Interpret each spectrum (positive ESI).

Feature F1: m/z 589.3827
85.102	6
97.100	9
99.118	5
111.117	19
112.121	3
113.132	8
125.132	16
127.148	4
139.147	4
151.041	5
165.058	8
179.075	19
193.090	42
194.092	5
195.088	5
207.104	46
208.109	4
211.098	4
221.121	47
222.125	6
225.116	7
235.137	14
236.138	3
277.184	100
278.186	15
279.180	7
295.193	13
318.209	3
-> Ion formula C28H61O8S2+; adduct and structure open. Confidence 0.96. Retention time: 4.7 min.
Peak formulas, by exact mass: m/z 295.193 C14H31O4S+; m/z 277.184 C14H29O3S+; m/z 235.137 C11H23O3S+; m/z 225.116 C9H21O4S+; m/z 221.121 C10H21O3S+; m/z 207.104 C9H19O3S+; m/z 195.088 C8H19OS2+; m/z 193.090 C8H17O3S+; m/z 179.075 C7H15O3S+; m/z 165.058 C6H13O3S+; m/z 151.041 C5H11O3S+; m/z 139.147 C10H19+; m/z 125.132 C9H17+; m/z 113.132 C8H17+; m/z 111.117 C8H15+; m/z 99.118 C7H15+; m/z 97.100 C7H13+; m/z 85.102 C6H13+

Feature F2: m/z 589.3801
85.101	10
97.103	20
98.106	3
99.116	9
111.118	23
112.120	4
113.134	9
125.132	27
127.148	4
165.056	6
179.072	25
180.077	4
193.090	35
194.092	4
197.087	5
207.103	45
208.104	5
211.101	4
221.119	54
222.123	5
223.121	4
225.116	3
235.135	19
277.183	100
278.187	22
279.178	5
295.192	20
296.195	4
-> Ion formula C28H61O8S2+; adduct and structure open. Confidence 0.96. Retention time: 4.8 min.
Peak formulas, by exact mass: m/z 277.183 C14H29O3S+; m/z 235.135 C11H23O3S+; m/z 221.119 C10H21O3S+; m/z 193.090 C8H17O3S+; m/z 179.072 C7H15O3S+; m/z 165.056 C6H13O3S+; m/z 125.132 C9H17+; m/z 111.118 C8H15+; m/z 99.116 C7H15+; m/z 85.101 C6H13+

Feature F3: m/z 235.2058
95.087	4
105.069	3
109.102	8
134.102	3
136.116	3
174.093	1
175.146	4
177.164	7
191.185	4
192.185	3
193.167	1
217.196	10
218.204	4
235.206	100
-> Ion formula C16H27O+; adduct and structure open. Confidence 0.95. Retention time: 6.8 min.
Peak formulas, by exact mass: m/z 235.206 precursor; m/z 217.196 C16H25+ (H2O lost); m/z 177.164 C13H21+ (C3H6O lost); m/z 109.102 C8H13+ (C8H14O lost); m/z 105.069 C8H9+ (C8H18O lost)

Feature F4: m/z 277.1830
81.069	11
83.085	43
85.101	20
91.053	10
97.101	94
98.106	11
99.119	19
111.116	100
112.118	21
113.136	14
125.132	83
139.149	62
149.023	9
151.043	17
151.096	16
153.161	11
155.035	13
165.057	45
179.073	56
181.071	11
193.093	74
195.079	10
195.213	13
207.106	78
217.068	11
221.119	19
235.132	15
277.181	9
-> Ion formula C14H29O3S+; adduct and structure open. Confidence 0.97. Retention time: 4.8 min.
Peak formulas, by exact mass: m/z 277.181 precursor; m/z 221.119 C10H21O3S+ (C4H8 lost); m/z 207.106 C9H19O3S+ (C5H10 lost); m/z 179.073 C7H15O3S+ (C7H14 lost); m/z 165.057 C6H13O3S+ (C8H16 lost); m/z 151.043 C5H11O3S+ (C9H18 lost); m/z 139.149 C10H19+ (C4H10O3S lost); m/z 125.132 C9H17+ (C5H12O3S lost); m/z 111.116 C8H15+ (C6H14O3S lost); m/z 97.101 C7H13+ (C7H16O3S lost); m/z 85.101 C6H13+ (C8H16O3S lost); m/z 83.085 C6H11+ (C8H18O3S lost); m/z 81.069 C6H9+ (C8H20O3S lost)

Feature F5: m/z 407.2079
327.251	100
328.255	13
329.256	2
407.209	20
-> Ion C17H36NaO7S+, likely [M+Na]+ of C17H36O7S; structure open. Class: Organic sulfuric acids and derivatives. Confidence 0.94. Retention time: 5.5 min.
Ranked candidates for C17H36O7S [M+Na]+: 0.46 2-[2-(2-undecoxyethoxy)ethoxy]ethyl hydrogen sulfate, CCCCCCCCCCCOCCOCCOCCOS(=O)(=O)O; 0.54 none of these
Peak formulas, by exact mass: m/z 407.209 precursor; m/z 327.251 C17H36NaO4+ (SO3 lost)

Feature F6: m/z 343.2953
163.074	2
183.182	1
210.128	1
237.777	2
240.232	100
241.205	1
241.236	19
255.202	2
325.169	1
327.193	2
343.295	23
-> Ion formula C19H39N2O3+; adduct and structure open. Confidence 1.00. Retention time: 4.9 min.
Peak formulas, by exact mass: m/z 343.295 precursor; m/z 240.232 C15H30NO+ (C4H9NO2 lost)

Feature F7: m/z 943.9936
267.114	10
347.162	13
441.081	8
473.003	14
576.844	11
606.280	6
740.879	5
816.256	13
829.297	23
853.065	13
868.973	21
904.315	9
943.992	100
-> Not annotated. Retention time: 4.1 min.

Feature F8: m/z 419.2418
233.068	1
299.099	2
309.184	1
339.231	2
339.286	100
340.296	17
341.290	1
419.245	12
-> Ion C19H40NaO6S+, likely [M+Na]+ of C19H40O6S; structure open. Class: Organic sulfuric acids and derivatives. Confidence 0.99. Retention time: 7.0 min.
Ranked candidates for C19H40O6S [M+Na]+: 0.20 2-(2-pentadecoxyethoxy)ethyl hydrogen sulfate, CCCCCCCCCCCCCCCOCCOCCOS(=O)(=O)O; 0.07 1,3-bis(2-ethylhexoxy)propan-2-yl hydrogen sulfate, CCCCC(CC)COCC(COCC(CC)CCCC)OS(=O)(=O)O; 0.06 [(2R)-3-hexadecoxy-2-hydroxypropyl] hydrogen sulfate, CCCCCCCCCCCCCCCCOCC(O)COS(=O)(=O)O; 0.05 1,3-bis(6-methylheptoxy)propan-2-yl hydrogen sulfate, CC(C)CCCCCOCC(COCCCCCC(C)C)OS(=O)(=O)O; 0.62 none of these
Peak formulas, by exact mass: m/z 419.245 precursor; m/z 339.286 C19H40NaO3+ (SO3 lost)

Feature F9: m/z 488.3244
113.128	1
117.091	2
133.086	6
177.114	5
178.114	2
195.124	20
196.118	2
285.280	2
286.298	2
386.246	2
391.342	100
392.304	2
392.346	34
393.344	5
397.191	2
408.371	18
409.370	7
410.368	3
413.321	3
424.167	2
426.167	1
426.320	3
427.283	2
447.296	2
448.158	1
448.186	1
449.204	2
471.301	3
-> Ion formula C22H50NO8S+; adduct and structure open. Confidence 0.92. Retention time: 6.7 min.
Peak formulas, by exact mass: m/z 391.342 C22H47O5+ (H3NO3S lost); m/z 133.086 C6H13O3+

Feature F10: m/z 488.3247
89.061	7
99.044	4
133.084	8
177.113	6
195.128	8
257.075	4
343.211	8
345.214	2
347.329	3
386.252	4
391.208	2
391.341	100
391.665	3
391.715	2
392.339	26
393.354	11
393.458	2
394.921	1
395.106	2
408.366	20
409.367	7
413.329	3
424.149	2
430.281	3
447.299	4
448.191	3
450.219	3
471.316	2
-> Ion formula C22H50NO8S+; adduct and structure open. Class: Organic sulfuric acids and derivatives. Confidence 0.92. Retention time: 6.7 min.
Peak formulas, by exact mass: m/z 392.339 C21H46NO5+ (CH4O3S lost); m/z 391.341 C22H47O5+ (H3NO3S lost); m/z 177.113 C8H17O4+; m/z 99.044 C5H7O2+; m/z 89.061 C4H9O2+

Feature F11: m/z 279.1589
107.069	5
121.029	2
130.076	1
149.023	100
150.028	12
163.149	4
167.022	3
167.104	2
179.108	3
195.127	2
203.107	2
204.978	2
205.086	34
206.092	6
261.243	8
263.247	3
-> Ion C16H23O4+, likely [M+H]+ of C16H22O4; structure open. Class: Benzene and substituted derivatives. Confidence 0.98. Retention time: 6.3 min.
Peak formulas, by exact mass: m/z 205.086 C12H13O3+ (C4H10O lost); m/z 149.023 C8H5O3+ (C8H18O lost); m/z 107.069 C4H11O3+ (C12H12O lost)

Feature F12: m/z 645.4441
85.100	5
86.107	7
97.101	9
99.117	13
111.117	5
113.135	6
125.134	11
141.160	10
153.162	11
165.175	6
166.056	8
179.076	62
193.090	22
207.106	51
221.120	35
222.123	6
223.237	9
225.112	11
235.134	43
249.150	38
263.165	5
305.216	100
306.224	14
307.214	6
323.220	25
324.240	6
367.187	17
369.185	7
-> Ion formula C32H69O8S2+; adduct and structure open. Confidence 0.95. Retention time: 5.4 min.
Peak formulas, by exact mass: m/z 323.220 C19H31O4+; m/z 307.214 C16H35OS2+; m/z 305.216 C16H33O3S+; m/z 263.165 C16H23O3+; m/z 225.112 C12H17O4+; m/z 221.120 C10H21O3S+; m/z 207.106 C9H19O3S+; m/z 193.090 C8H17O3S+; m/z 125.134 C9H17+; m/z 111.117 C8H15+; m/z 99.117 C7H15+; m/z 97.101 C7H13+

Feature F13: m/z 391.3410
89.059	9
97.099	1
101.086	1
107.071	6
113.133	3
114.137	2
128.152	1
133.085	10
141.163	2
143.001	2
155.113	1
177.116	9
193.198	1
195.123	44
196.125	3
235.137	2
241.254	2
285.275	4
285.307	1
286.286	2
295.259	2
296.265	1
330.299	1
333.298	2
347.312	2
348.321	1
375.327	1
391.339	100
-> Ion C22H47O5+, likely [M+H]+ of C22H46O5; structure open. Class: Organooxygen compounds. Confidence 0.95. Retention time: 6.6 min.
Ranked candidates for C22H46O5 [M+H]+: 0.48 2-[2-[2-(2-tetradecoxyethoxy)ethoxy]ethoxy]ethanol, CCCCCCCCCCCCCCOCCOCCOCCOCCO; 0.52 none of these
Peak formulas, by exact mass: m/z 391.339 precursor; m/z 195.123 C8H19O5+ (C14H28 lost); m/z 141.163 C10H21+; m/z 113.133 C8H17+; m/z 107.071 C4H11O3+

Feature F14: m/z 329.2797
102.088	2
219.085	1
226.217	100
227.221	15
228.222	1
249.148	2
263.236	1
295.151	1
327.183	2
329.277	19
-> Ion formula C18H37N2O3+; adduct and structure open. Confidence 0.99. Retention time: 4.3 min.
Ranked candidates: 0.25 carboxymethyl-[2-(dodecanoylamino)ethyl]-dimethylazanium, CCCCCCCCCCCC(=O)NCC[N+](C)(C)CC(=O)[O-] as [M+H]+; 0.08 carboxymethyl-dimethyl-[3-(undecanoylamino)propyl]azanium, CCCCCCCCCCC(=O)NCCC[N+](C)(C)CC(=O)O as [M]+; 0.67 none of these
Peak formulas, by exact mass: m/z 329.277 precursor; m/z 226.217 C14H28NO+ (C4H9NO2 lost)

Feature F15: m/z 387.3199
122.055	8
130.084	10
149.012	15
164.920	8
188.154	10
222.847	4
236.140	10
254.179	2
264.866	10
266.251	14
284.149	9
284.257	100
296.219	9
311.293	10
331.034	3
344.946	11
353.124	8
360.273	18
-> Unassigned. Retention time: 4.2 min.

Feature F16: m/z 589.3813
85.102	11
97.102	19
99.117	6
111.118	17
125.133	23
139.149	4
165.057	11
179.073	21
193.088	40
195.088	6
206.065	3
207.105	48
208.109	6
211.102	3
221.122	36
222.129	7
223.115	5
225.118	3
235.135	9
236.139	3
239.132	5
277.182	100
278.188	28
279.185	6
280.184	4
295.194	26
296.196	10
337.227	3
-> Ion formula C28H61O8S2+; adduct and structure open. Confidence 0.96. Retention time: 4.8 min.
Peak formulas, by exact mass: m/z 295.194 C14H31O4S+; m/z 277.182 C14H29O3S+; m/z 239.132 C10H23O4S+; m/z 235.135 C11H23O3S+; m/z 223.115 C13H19OS+; m/z 221.122 C10H21O3S+; m/z 207.105 C9H19O3S+; m/z 195.088 C8H19OS2+; m/z 193.088 C8H17O3S+; m/z 179.073 C7H15O3S+; m/z 165.057 C6H13O3S+; m/z 125.133 C9H17+; m/z 99.117 C7H15+; m/z 97.102 C7H13+; m/z 85.102 C6H13+

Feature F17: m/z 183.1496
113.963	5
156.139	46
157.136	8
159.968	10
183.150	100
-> Ion C10H19N2O+, likely [M+H]+ of C10H18N2O; structure open. Confidence 0.98. Retention time: 3.8 min.
Peak formulas, by exact mass: m/z 183.150 precursor; m/z 156.139 C9H18NO+ (HCN lost)

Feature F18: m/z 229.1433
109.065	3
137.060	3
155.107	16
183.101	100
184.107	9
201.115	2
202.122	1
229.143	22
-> Ion C12H21O4+, likely [M+H]+ of C12H20O4; structure open. Confidence 0.93. Retention time: 5.0 min.
Peak formulas, by exact mass: m/z 229.143 precursor; m/z 183.101 C10H15O3+ (C2H6O lost); m/z 155.107 C9H15O2+ (C3H6O2 lost)

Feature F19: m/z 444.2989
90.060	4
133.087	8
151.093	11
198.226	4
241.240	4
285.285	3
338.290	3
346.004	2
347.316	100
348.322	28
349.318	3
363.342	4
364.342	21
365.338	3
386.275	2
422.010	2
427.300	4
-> Ion formula C20H46NO7S+; adduct and structure open. This ion alone may not settle the call. Confidence 0.97. Retention time: 6.6 min.
Peak formulas, by exact mass: m/z 347.316 C20H43O4+ (H3NO3S lost)

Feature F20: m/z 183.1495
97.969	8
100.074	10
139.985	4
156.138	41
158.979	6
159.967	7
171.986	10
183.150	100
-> Ion C10H19N2O+, likely [M+H]+ of C10H18N2O; structure open. Confidence 0.91. Retention time: 3.9 min.
Peak formulas, by exact mass: m/z 183.150 precursor; m/z 156.138 C9H18NO+ (HCN lost); m/z 100.074 C5H10NO+ (C5H9N lost)

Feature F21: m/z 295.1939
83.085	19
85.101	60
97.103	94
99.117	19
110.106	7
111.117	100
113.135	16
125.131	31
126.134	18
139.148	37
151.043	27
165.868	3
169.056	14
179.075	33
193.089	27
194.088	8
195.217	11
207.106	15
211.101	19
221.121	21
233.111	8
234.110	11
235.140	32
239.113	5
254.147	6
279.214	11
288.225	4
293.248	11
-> Ion C14H31O4S+, likely [M+H]+ of C14H30O4S; structure open. Confidence 0.94. Retention time: 4.7 min.
Peak formulas, by exact mass: m/z 221.121 C10H21O3S+ (C4H10O lost); m/z 211.101 C8H19O4S+ (C6H12 lost); m/z 207.106 C9H19O3S+ (C5H12O lost); m/z 193.089 C8H17O3S+ (C6H14O lost); m/z 151.043 C5H11O3S+ (C9H20O lost); m/z 139.148 C10H19+ (C4H12O4S lost); m/z 111.117 C8H15+ (C6H16O4S lost); m/z 99.117 C7H15+ (C7H16O4S lost); m/z 85.101 C6H13+; m/z 83.085 C6H11+

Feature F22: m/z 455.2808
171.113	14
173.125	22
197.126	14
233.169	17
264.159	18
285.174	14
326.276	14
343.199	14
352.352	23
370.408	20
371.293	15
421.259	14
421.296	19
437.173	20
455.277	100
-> Not annotated. Retention time: 6.5 min.

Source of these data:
Species: Homo sapiens
Instrument: maXis
Preparation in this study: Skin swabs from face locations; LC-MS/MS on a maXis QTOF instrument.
Run details: run type: standard; material: Colgate facial cleanser product, diluted 1 to 10
Data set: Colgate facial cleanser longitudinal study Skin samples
